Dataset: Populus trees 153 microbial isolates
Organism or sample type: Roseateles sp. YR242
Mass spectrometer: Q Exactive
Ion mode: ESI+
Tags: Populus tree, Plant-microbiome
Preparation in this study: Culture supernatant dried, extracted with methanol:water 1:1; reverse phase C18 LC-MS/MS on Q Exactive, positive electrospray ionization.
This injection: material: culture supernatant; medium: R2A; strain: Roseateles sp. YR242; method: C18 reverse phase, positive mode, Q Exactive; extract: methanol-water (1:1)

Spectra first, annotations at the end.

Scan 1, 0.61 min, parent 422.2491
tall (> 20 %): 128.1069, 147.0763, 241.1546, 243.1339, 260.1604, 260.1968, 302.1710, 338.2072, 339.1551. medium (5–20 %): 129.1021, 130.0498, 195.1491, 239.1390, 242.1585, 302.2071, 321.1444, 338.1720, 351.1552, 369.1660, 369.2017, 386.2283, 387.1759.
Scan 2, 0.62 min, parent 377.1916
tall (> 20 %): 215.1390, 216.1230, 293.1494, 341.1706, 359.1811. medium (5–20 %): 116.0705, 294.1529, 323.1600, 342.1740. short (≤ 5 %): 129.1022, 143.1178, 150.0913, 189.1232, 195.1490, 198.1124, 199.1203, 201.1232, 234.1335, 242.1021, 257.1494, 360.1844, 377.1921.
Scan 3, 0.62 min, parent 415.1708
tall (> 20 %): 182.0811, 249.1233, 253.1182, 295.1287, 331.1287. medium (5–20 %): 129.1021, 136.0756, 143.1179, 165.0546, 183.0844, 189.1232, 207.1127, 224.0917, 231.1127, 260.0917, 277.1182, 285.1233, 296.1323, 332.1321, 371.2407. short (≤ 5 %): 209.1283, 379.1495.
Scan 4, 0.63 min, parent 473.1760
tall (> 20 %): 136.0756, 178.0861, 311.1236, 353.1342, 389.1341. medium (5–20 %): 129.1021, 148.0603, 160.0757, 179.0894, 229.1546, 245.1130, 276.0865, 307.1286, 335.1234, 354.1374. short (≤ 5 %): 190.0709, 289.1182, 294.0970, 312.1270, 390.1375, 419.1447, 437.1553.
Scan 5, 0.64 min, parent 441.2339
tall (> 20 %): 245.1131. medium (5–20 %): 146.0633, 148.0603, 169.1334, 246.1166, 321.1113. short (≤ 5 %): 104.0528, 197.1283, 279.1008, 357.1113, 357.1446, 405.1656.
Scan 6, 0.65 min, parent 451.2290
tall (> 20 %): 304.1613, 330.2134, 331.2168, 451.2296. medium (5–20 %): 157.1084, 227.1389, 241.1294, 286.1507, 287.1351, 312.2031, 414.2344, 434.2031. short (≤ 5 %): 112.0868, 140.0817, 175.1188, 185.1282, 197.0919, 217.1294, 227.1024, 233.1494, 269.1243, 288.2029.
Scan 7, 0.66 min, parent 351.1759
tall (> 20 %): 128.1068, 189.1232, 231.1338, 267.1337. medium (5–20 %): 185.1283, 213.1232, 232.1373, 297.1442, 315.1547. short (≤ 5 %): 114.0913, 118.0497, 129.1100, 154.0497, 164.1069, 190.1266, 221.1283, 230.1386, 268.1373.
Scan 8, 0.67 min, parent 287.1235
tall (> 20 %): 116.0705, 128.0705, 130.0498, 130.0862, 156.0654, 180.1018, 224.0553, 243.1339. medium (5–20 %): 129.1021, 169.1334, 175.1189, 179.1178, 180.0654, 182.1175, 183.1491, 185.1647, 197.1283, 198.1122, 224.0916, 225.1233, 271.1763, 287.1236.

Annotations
1 (422.2491): Ion C18H36N3O8+, likely [M+H]+ of C18H35N3O8; structure open. (p = 0.90)
2 (377.1916): Ion C16H29N2O8+, likely [M+H]+ of C16H28N2O8; structure open. Likely class: Carboxylic acids and derivatives. (p = 0.87).
Candidates for C16H28N2O8 [M+H]+, with the chance of each: 12% CC(C)C(NCC(=O)C(O)C(O)C(O)CO)C(=O)N1CCCC1C(=O)O (in silico); 88% something else
3 (415.1708): Fragment formulas: 331.1287 C17H19N2O5+, 295.1287 C14H19N2O5+, 182.0811 C9H12NO3+. Ion C18H27N2O9+, likely [M+H]+ of C18H26N2O9; structure open. Likely class: Carboxylic acids and derivatives. (p = 0.97)
4 (473.1760): Ion C20H29N2O11+, likely [M+H]+ of C20H28N2O11; structure open. Likely class: Carboxylic acids and derivatives. (p = 0.98)
5 (441.2339): Ion C20H33N4O7+, likely [M+H]+ of C20H32N4O7; structure open. Likely class: Polypeptides. (p = 0.98).
Candidates for C20H32N4O7 [M+H]+, with the chance of each: 17% CC(C)C(NC(=O)C1CCCN1)C(=O)N1CCCC1C(=O)NC(CCC(=O)O)C(=O)O (in silico); 83% something else
6 (451.2290): Fragments: 330.2134 C14H28N5O4+, 304.1613 C11H22N5O5+. Ion C20H31N6O6+, likely [M+H]+ of C20H30N6O6; structure open. (p = 0.99).
Candidates for C20H30N6O6 [M+H]+, with the chance of each: 49% Arg-Glu-Phe, NC(N)=NCCCC(N)C(=O)NC(CCC(=O)O)C(=O)NC(Cc1ccccc1)C(=O)O; 51% something else
7 (351.1759): Ion C14H27N2O8+, likely [M+H]+ of C14H26N2O8; structure open.
8 (287.1235): Composition C12H19N2O6+; not identified further.
